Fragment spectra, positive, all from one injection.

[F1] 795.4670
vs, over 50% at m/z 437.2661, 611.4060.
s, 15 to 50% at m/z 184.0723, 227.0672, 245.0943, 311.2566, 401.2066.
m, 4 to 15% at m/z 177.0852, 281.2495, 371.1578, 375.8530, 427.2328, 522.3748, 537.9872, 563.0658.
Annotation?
No confident match or formula. RT = 742 s

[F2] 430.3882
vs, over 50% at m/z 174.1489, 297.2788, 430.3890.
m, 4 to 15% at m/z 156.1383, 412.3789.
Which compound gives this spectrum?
C25H52NO4+; most likely C25H51NO4 as [M+H]+. No structure assigned. Likely class: Fatty Acyls. RT = 750 s.
Peaks: 156.1383: C9H18NO+ | 174.1489: C9H20NO2+ | 297.2788: C19H37O2+ (C6H15NO2 lost) | 412.3789: C25H50NO3+ (H2O lost) | 430.3890: C25H52NO4+ precursor
Chance of each structure for C25H51NO4 [M+H]+: CCCCCCCCCCCCCCCC(=O)OC(C)CN(CC(C)O)CC(C)O (in silico): 0.17 | none of these: 0.83

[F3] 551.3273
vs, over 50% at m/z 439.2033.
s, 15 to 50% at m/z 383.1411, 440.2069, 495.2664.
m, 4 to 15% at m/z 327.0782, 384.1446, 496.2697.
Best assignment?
C34H48O4P+; most likely C34H47O4P as [M+H]+. No structure assigned. Likely class: Organic phosphoric acids and derivatives. RT = 903 s.
Peaks: 327.0782: C18H16O4P+ | 383.1411: C22H24O4P+ (C12H24 lost) | 439.2033: C26H32O4P+ (C8H16 lost) | 495.2664: C30H40O4P+ (C4H8 lost)
Chance of each structure for C34H47O4P [M+H]+: bis(2,4-ditert-butylphenyl) phenyl phosphate, CC(C)(C)c1ccc(OP(=O)(Oc2ccccc2)Oc2ccc(C(C)(C)C)cc2C(C)(C)C)c(C(C)(C)C)c1: 0.21 | CC(C)(C)c1ccc(OP(=O)(Oc2ccc(C(C)(C)C)cc2)Oc2ccc(C(C)(C)C)cc2C(C)(C)C)cc1 (in silico): 0.03 | none of these: 0.76

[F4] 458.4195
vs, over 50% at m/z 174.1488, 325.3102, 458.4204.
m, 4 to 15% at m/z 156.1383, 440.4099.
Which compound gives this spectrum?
C27H56NO4+; most likely C27H55NO4 as [M+H]+. No structure assigned. Likely class: Fatty Acyls. RT = 913 s.
Peaks: 156.1383: C9H18NO+ | 174.1488: C9H20NO2+ | 325.3102: C21H41O2+ (C6H15NO2 lost) | 440.4099: C27H54NO3+ (H2O lost) | 458.4204: C27H56NO4+ precursor
Chance of each structure for C27H55NO4 [M+H]+: CCCCCCCCCCCCCCCCCC(=O)OC(C)CN(CC(C)O)CC(C)O (in silico): 0.10 | none of these: 0.90

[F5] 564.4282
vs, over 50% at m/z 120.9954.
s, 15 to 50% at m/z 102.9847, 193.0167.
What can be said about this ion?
The ion is C30H62NO6S+. RT = 1008 s.
Peaks: 102.9847: C3H3O2S+ | 120.9954: C3H5O3S+ | 193.0167: C6H9O5S+

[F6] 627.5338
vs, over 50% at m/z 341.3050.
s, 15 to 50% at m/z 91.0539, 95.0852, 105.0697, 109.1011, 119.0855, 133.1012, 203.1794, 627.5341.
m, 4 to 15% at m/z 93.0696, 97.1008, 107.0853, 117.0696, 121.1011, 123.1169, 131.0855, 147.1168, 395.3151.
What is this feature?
The ion is C41H71O4+. Likely class: Glycerolipids. RT = 1045 s.
Peaks: 91.0539: C7H7+ | 93.0696: C7H9+ | 95.0852: C7H11+ | 97.1008: C7H13+ | 105.0697: C8H9+ | 107.0853: C8H11+ | 109.1011: C8H13+ | 117.0696: C9H9+ | 119.0855: C9H11+ | 121.1011: C9H13+ | 123.1169: C9H15+ | 131.0855: C10H11+ | 133.1012: C10H13+ | 147.1168: C11H15+ | 203.1794: C15H23+ | 341.3050: C21H41O3+ | 395.3151: C24H43O4+ | 627.5341: C41H71O4+ precursor

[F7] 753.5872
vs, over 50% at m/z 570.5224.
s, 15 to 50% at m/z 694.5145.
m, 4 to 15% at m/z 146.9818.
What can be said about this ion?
[M+Na]+ of SM 36:1;O2, C41H83N2O6P. RT = 1216 s.
Peaks: 146.9818: C2H5NaO4P+ | 694.5145: C38H74NNaO6P+ (C3H9N lost)

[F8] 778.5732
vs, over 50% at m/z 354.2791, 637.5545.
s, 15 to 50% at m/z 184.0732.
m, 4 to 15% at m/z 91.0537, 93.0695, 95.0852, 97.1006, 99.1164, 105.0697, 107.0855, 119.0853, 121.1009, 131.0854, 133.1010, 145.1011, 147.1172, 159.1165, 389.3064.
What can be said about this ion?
The ion is C45H81NO7P+. Likely class: Glycerophospholipids. RT = 1299 s.
Peaks: 91.0537: C7H7+ | 93.0695: C7H9+ | 95.0852: C7H11+ | 97.1006: C7H13+ | 99.1164: C7H15+ | 105.0697: C8H9+ | 107.0855: C8H11+ | 119.0853: C9H11+ | 121.1009: C9H13+ | 131.0854: C10H11+ | 133.1010: C10H13+ | 145.1011: C11H13+ | 147.1172: C11H15+ | 159.1165: C12H15+ | 184.0732: C5H15NO4P+ | 354.2791: C24H36NO+ | 389.3064: C25H41O3+ | 637.5545: C43H73O3+ (C2H8NO4P lost)

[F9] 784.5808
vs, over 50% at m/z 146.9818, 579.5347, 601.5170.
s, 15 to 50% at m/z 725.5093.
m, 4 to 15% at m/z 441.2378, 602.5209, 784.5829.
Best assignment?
Best ion formula, uncertain: C42H84NNaO8P+. Likely class: Glycerophospholipids. RT = 1309 s.
Peaks: 146.9818: C2H5NaO4P+ | 441.2378: C21H39NaO6P+ | 579.5347: C37H71O4+ | 725.5093: C39H75NaO8P+ (C3H9N lost) | 784.5829: C42H84NNaO8P+ precursor

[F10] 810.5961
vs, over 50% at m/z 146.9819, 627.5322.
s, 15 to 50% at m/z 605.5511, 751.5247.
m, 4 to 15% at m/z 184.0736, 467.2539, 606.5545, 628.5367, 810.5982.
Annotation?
The ion is C44H86NNaO8P+. Likely class: Glycerophospholipids. RT = 1314 s.
Peaks: 146.9819: C2H5NaO4P+ | 467.2539: C23H41NaO6P+ | 605.5511: C39H73O4+ | 751.5247: C41H77NaO8P+ (C3H9N lost) | 810.5982: C44H86NNaO8P+ precursor

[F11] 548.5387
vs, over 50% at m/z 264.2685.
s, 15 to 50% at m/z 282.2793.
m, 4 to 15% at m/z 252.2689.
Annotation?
Fragments are those of a ceramide. Mass fits Cer 18:1;O2/18:0, C36H71NO3, as [M+H-H2O]+. Double-bond positions are not determined. RT = 1341 s.
Peaks: 252.2689: C17H34N+ | 264.2685: C18H34N+ | 282.2793: C18H36NO+

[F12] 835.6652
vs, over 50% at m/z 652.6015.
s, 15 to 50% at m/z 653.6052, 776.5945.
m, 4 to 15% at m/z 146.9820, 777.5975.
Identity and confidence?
C47H93N2NaO6P+; most likely C47H93N2O6P as [M+Na]+. No structure assigned. Likely class: Sphingolipids. RT = 1384 s.
Peaks: 146.9820: C2H5NaO4P+ | 776.5945: C44H84NNaO6P+ (C3H9N lost)

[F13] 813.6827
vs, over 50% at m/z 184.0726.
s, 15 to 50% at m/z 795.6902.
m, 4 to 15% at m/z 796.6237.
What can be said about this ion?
[M+H]+ of SM 42:2;O2, C47H93N2O6P. RT = 1405 s.
Peaks: 184.0726: C5H15NO4P+

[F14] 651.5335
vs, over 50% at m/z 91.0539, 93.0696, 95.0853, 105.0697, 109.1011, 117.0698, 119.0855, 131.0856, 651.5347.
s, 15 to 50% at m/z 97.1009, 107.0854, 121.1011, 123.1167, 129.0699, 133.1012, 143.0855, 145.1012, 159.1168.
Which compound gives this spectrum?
C43H71O4+; most likely C43H72O5 as [M+H-H2O]+. No structure assigned. Likely class: Glycerolipids. RT = 1439 s.
Peaks: 91.0539: C7H7+ | 93.0696: C7H9+ | 95.0853: C7H11+ | 97.1009: C7H13+ | 105.0697: C8H9+ | 107.0854: C8H11+ | 109.1011: C8H13+ | 117.0698: C9H9+ | 119.0855: C9H11+ | 121.1011: C9H13+ | 123.1167: C9H15+ | 129.0699: C10H9+ | 131.0856: C10H11+ | 133.1012: C10H13+ | 143.0855: C11H11+ | 145.1012: C11H13+ | 159.1168: C12H15+ | 651.5347: C43H71O4+ precursor

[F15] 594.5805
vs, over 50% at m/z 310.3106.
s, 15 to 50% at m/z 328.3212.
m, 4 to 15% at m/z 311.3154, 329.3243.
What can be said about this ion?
C38H76NO3+; most likely C38H75NO3 as [M+H]+. No structure assigned. Likely class: Fatty Acyls. RT = 1458 s.
Peaks: 310.3106: C20H40NO+ | 328.3212: C20H42NO2+
Chance of each structure for C38H75NO3 [M+H]+: 2-(octadecanoylamino)ethyl octadecanoate, CCCCCCCCCCCCCCCCCC(=O)NCCOC(=O)CCCCCCCCCCCCCCCCC: 0.18 | N-(2-hydroxyethyl)-N-octadecanoyloctadecanamide, CCCCCCCCCCCCCCCCCC(=O)N(CCO)C(=O)CCCCCCCCCCCCCCCCC: 0.03 | none of these: 0.79

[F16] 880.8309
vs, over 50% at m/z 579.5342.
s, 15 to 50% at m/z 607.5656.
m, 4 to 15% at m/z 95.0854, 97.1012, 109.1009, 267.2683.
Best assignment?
[M+NH4]+ of TG 52:0, C55H106O6 (rule-based lipid annotation). Only the total of carbons and double bonds is known. RT = 1745 s.
Peaks: 95.0854: C7H11+ | 97.1012: C7H13+ | 109.1009: C8H13+ | 267.2683: C18H35O+ | 579.5342: C37H71O4+ | 607.5656: C39H75O4+

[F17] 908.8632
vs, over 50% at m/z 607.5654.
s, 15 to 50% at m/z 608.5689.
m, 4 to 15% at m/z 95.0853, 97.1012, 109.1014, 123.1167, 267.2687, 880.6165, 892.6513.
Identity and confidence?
Level 3: TG 54:0 | C57H110O6 | [M+NH4]+. RT = 1786 s.
Peaks: 95.0853: C7H11+ | 97.1012: C7H13+ | 109.1014: C8H13+ | 123.1167: C9H15+ | 267.2687: C18H35O+ | 607.5654: C39H75O4+

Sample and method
Species: Homo sapiens
Mass spectrometer: LTQ Velos ETD
Preparation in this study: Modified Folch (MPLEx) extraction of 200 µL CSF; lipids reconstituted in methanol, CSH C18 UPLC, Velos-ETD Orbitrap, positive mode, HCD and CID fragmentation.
Sample: clinical group: reference population (no known metabolic disease); method: lipidomics LC-MS/MS positive mode; material: cerebrospinal fluid
Study: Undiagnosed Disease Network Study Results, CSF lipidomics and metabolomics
